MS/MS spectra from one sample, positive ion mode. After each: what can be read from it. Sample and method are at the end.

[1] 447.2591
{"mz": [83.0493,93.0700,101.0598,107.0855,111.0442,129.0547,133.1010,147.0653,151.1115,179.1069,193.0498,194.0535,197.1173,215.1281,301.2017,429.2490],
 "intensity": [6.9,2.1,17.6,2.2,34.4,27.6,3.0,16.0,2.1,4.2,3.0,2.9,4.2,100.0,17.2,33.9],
 "annotation": ["C5H7O+","","C5H9O2+","","C6H7O2+","C6H9O3+","","C6H11O4+","","C11H15O2+","","","C11H17O3+","C11H19O4+","C16H29O5+ (loss of C6H10O4)","C22H37O8+ (loss of H2O)"]}
Ion C22H39O9+, likely [M+H]+ of C22H38O9; structure open. Likely class: Carboxylic acids and derivatives. Estimated probability 0.95. Observed at 540 s.

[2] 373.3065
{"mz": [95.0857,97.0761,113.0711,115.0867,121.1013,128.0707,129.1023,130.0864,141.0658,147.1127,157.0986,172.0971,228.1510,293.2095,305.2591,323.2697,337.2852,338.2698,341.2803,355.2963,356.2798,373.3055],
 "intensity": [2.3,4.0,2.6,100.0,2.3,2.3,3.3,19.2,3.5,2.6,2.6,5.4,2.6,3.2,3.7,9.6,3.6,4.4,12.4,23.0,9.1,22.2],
 "annotation": ["","","","C5H11N2O+","","","","C6H12NO2+","","","","C8H14NO3+","","","","C19H35N2O2+ (loss of CH6O2)","","C20H36NO3+ (loss of H2O + NH3)","C19H37N2O3+ (loss of CH4O)","C20H39N2O3+ (loss of H2O)","C20H38NO4+ (loss of NH3)","C20H41N2O4+ precursor"]}
Ion C20H41N2O4+, likely [M+H]+ of C20H40N2O4; structure open. Likely class: Carboxylic acids and derivatives. Estimated probability 1.00. Observed at 524 s.
Ranked candidates for C20H40N2O4 [M+H]+: CCCCCCCCCCCCC(O)CC(=O)NC(CCCN)C(=O)O (in silico) 0.06; something else 0.94

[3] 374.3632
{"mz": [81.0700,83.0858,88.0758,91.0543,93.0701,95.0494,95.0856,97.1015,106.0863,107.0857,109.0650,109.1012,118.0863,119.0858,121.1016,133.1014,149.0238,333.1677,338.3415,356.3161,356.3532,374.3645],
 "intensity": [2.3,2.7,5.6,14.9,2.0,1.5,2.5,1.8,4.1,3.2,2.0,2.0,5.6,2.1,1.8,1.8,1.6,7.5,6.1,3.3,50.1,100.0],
 "annotation": ["C6H9+","C6H11+","C4H10NO+","C7H7+","","","C7H11+","","C4H12NO2+","C8H11+","","C8H13+","C5H12NO2+","C9H11+","","","","","C22H44NO+ (loss of 2 H2O)","","C22H46NO2+ (loss of H2O)","C22H48NO3+ precursor"]}
Ion C22H48NO3+, likely [M+H]+ of C22H47NO3; structure open. Estimated probability 0.79. Observed at 562 s.

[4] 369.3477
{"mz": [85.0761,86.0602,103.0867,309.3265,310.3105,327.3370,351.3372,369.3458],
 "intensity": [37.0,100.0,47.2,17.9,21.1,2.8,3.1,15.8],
 "annotation": ["C4H9N2+","C4H8NO+","C4H11N2O+","C20H41N2+ (loss of C2H4O2)","C20H40NO+ (loss of C2H5NO)","","","C22H45N2O2+ precursor"]}
Ion C22H45N2O2+, likely [M+H]+ of C22H44N2O2; structure open. Estimated probability 0.98. Observed at 688 s.
Ranked candidates for C22H44N2O2 [M+H]+: CCCCCCCCCCCCCCCCCC(=O)NCCNC(C)=O (in silico) 0.17; something else 0.83

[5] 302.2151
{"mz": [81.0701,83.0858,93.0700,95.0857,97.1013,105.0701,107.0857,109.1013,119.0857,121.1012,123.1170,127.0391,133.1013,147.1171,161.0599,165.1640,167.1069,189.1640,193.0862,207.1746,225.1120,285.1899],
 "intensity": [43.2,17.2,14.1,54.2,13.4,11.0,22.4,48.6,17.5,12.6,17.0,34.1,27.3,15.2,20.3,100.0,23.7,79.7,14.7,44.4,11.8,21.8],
 "annotation": ["C6H9+","C6H11+","C7H9+","C7H11+","C7H13+","C8H9+ (loss of C8H23NO2S)","C8H11+ (loss of C8H21NO2S)","C8H13+ (loss of C8H19NO2S)","C9H11+ (loss of C7H21NO2S)","C9H13+ (loss of C7H19NO2S)","C9H15+ (loss of C7H17NO2S)","","C10H13+ (loss of C6H19NO2S)","C11H15+ (loss of C5H17NO2S)","","C12H21+ (loss of C4H11NO2S)","C10H15O2+ (loss of C6H17NS)","C14H21+ (loss of C2H11NO2S)","","C14H23O+ (loss of C2H9NOS)","",""]}
Tentative composition C16H32NO2S+. Estimated probability 0.81. Observed at 532 s.

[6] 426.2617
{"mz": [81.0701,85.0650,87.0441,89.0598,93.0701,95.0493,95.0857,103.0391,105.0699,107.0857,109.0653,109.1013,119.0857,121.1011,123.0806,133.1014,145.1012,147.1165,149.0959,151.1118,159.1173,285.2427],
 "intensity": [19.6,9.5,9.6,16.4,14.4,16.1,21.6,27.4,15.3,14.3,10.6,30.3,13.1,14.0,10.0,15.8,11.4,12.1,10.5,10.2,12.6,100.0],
 "annotation": ["C6H9+","C5H9O+","C4H7O2+","C4H9O2+","C7H9+","C6H7O+","C7H11+","C4H7O3+","C8H9+","C8H11+","C7H9O+","C8H13+","C9H11+","C9H13+","C8H11O+","C10H13+","C11H13+","C11H15+","C10H13O+","C10H15O+","C12H15+","C17H33O3+ (loss of C2H8NO4P)"]}
Level 3: LPE 14:0 | C19H40NO7P | [M+H]+. Observed at 586 s.

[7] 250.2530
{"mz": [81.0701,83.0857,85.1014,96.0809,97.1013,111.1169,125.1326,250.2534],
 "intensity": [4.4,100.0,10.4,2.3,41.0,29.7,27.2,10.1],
 "annotation": ["C6H9+ (loss of C11H23N)","C6H11+ (loss of C11H21N)","C6H13+ (loss of C11H19N)","","C7H13+ (loss of C10H19N)","C8H15+ (loss of C9H17N)","C9H17+ (loss of C8H15N)","C17H32N+ precursor"]}
Composition C17H32N+; not identified further. Estimated probability 1.00. Observed at 720 s.

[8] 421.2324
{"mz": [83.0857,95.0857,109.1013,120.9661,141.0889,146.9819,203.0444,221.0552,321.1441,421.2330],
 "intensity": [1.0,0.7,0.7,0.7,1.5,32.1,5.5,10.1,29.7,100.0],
 "annotation": ["","","","","C6H14NaO2+","C2H5NaO4P+","C6H13NaO4P+","C6H15NaO5P+","C12H27NaO6P+ (loss of C6H12O)","C18H39NaO7P+ precursor"]}
Ion C18H39NaO7P+, likely [M+Na]+ of C18H39O7P; structure open. Likely class: Organic phosphoric acids and derivatives. Estimated probability 1.00. Observed at 631 s.
Ranked candidates for C18H39O7P [M+Na]+: Tri(butoxyethyl)phosphate, CCCCOCCOP(=O)(OCCOCCCC)OCCOCCCC 0.17; something else 0.83

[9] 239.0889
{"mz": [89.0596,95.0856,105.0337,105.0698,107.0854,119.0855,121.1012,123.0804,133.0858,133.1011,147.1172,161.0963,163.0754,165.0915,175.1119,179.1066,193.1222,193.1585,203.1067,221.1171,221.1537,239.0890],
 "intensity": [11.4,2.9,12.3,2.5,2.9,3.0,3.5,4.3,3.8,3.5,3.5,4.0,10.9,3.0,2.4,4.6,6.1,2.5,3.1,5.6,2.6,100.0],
 "annotation": ["C4H9O2+ (loss of C6H7NaO3)","C7H11+ (loss of C3H5NaO5)","C7H5O+ (loss of C3H11NaO4)","C8H9+ (loss of C2H7NaO5)","C8H11+ (loss of C2H5NaO5)","C9H11+ (loss of CH5NaO5)","C9H13+ (loss of CH3NaO5)","C8H11O+ (loss of C2H5NaO4)","C6H13O3+ (loss of C4H3NaO2)","","","","C10H11O2+ (loss of H5NaO3)","C10H13O2+ (loss of H3NaO3)","","","","","","","","C10H16NaO5+ precursor"]}
Composition C10H16NaO5+; not identified further. Another ion of the same compound would help confirm this. Estimated probability 0.97. Observed at 808 s.

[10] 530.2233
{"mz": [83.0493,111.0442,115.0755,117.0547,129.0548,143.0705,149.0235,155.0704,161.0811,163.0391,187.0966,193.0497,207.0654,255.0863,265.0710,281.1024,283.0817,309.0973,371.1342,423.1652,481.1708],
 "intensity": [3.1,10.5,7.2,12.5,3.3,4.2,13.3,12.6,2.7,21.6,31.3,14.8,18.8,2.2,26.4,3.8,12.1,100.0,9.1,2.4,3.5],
 "annotation": ["","C6H7O2+","C6H11O2+","C5H9O3+","","C7H11O3+","C8H5O3+","C8H11O3+","","C9H7O3+","C9H15O4+","C10H9O4+","C11H11O4+","","C13H13O6+","","C13H15O7+","C15H17O7+","C17H23O9+ (loss of C7H13NO3)","",""]}
Ion C24H36NO12+, likely [M+NH4]+ of C24H32O12; structure open. Estimated probability 0.99. Observed at 566 s.

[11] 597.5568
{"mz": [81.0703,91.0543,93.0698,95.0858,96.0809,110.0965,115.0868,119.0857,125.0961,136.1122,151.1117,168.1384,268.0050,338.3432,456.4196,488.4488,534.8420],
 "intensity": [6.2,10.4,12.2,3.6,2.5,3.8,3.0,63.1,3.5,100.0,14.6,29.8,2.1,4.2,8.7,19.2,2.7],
 "annotation": ["C6H9+","C7H7+","C7H9+","","","","","C9H11+","","C9H14N+","C10H15O+","C10H18NO+","","C22H44NO+","","",""]}
Level 4: C36H73N2O4+. Observed at 735 s.

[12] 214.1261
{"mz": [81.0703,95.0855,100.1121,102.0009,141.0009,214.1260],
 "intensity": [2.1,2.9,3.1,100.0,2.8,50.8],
 "annotation": ["","","","C3H4NOS+ (loss of C8H16)","","C11H20NOS+ precursor"]}
Composition C11H20NOS+; not identified further. Estimated probability 1.00. Observed at 571 s.

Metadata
Source given for the study: environmental samples
Instrument: Q Exactive
Study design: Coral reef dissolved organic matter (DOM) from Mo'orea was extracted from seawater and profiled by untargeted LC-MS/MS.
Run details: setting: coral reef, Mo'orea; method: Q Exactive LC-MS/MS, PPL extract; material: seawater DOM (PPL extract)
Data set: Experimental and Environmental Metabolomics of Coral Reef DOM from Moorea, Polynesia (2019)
